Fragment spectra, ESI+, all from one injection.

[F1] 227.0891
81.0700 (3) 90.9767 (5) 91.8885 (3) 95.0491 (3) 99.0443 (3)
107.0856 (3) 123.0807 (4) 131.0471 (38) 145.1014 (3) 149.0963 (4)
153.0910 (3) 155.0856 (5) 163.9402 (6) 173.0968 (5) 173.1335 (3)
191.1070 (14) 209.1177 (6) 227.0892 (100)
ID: Ion C9H16NaO5+, likely [M+Na]+ of C9H16O5; structure open. Another ion of the same compound would help confirm this. (p = 0.92). Retention time: 2.3 min.

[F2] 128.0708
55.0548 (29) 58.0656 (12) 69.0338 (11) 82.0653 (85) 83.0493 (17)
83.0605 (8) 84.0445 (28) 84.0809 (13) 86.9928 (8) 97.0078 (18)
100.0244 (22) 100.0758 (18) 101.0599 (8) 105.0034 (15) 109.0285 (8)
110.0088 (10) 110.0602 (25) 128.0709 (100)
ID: Peaks explained: 82.0653 C5H8N+, 55.0548 C4H7+. Ion formula C6H10NO2+; adduct and structure open. (p = 1.00). Retention time: 2.3 min.

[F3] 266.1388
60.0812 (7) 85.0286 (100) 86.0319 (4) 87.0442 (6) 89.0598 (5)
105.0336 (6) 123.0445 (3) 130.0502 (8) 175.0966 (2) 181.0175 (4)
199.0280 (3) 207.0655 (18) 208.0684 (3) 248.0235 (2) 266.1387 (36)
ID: Losses: C3H9N (trimethylamine) to 207.0655. Marker ions: 85.0286 acylcarnitine marker. C14H20NO4, [M]+: Benzoyl-carnitine or an isomer (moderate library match). C(CC(=O)O)(C[N+](C)(C)C)OC(=O)c1ccccc1. Belongs to Benzenoids > Benzene and substituted derivatives. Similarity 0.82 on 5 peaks. Retention time: 2.2 min.

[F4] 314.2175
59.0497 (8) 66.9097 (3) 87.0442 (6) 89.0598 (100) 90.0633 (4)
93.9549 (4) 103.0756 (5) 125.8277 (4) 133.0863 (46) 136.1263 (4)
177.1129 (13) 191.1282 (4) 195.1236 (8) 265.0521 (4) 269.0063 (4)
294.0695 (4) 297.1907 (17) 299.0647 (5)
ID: Main product ions: 297.1907 C13H29O7+, 195.1236 C8H19O5+, 133.0863 C6H13O3+, 89.0598 C4H9O2+, 87.0442 C4H7O2+, 59.0497 C3H7O+. Ion C13H32NO7+, likely [M+NH4]+ of C13H28O7; structure open. Likely class: Organooxygen compounds. (p = 0.98). Retention time: 2.3 min.
Possible structures for C13H28O7 [M+NH4]+ (probability): hexaethylene glycol monomethyl ether, COCCOCCOCCOCCOCCOCCO 0.30; OCCCOCCOCCOCCOCCOCCO 0.25; CC(O)COCCOCCOCCOCCOCCO 0.07; other 0.38

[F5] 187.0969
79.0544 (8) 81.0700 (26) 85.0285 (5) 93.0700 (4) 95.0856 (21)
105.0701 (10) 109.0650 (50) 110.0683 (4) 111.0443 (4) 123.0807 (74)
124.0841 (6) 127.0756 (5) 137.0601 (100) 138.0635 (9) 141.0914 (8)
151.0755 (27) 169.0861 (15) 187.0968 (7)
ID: Peaks explained: 151.0755 C9H11O2+, 137.0601 C8H9O2+, 123.0807 C8H11O+, 109.0650 C7H9O+, 95.0856 C7H11+, 81.0700 C6H9+. Ion formula C9H15O4+; adduct and structure open. (p = 1.00). Retention time: 2.2 min.

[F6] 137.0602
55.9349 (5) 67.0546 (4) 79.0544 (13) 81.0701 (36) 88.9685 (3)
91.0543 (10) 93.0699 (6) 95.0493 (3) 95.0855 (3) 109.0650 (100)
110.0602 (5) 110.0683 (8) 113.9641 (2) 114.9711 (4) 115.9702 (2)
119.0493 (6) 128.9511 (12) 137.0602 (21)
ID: Fragment formulas: 109.0650 C7H9O+, 81.0701 C6H9+, 79.0544 C6H7+. Ion formula C8H9O2+; adduct and structure open. (p = 1.00). Retention time: 2.2 min.

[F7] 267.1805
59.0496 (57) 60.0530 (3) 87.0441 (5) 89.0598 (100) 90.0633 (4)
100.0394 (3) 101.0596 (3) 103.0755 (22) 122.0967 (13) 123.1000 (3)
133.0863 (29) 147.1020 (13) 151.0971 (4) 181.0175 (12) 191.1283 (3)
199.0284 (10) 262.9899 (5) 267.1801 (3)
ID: Fragments: 89.0598 C4H9O2+, 59.0496 C3H7O+. Ion C12H27O6+, likely [M+H]+ of C12H26O6; structure open. Likely class: Organooxygen compounds. (p = 0.97). Retention time: 2.3 min.
Possible structures for C12H26O6 [M+H]+ (probability): CC(O)COCCOCCOCCOCC(C)O 0.08; CC(CO)OCCOCCOCCOC(C)CO 0.05; OCCCOCCOCCOCCOCCCO 0.05; CC(CO)OCC(C)OCCOCCOCCO (in silico) 0.04; CC(O)COC(C)COCCOCCOCCO (in silico) 0.03; other 0.75

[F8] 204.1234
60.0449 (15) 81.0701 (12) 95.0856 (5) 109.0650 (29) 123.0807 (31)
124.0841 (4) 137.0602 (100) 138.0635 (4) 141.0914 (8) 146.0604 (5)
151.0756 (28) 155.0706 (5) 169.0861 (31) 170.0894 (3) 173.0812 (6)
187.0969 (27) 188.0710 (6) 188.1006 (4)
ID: Main product ions: 137.0602 C8H9O2+, 123.0807 C8H11O+. Ion formula C9H18NO4+; adduct and structure open. (p = 1.00). Retention time: 2.2 min.

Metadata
Organism: Homo sapiens
Instrument: Q Exactive
Study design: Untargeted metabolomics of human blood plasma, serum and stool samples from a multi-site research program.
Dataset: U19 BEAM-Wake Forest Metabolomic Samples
Tags: Serum, Plasma, Fecal
MassIVE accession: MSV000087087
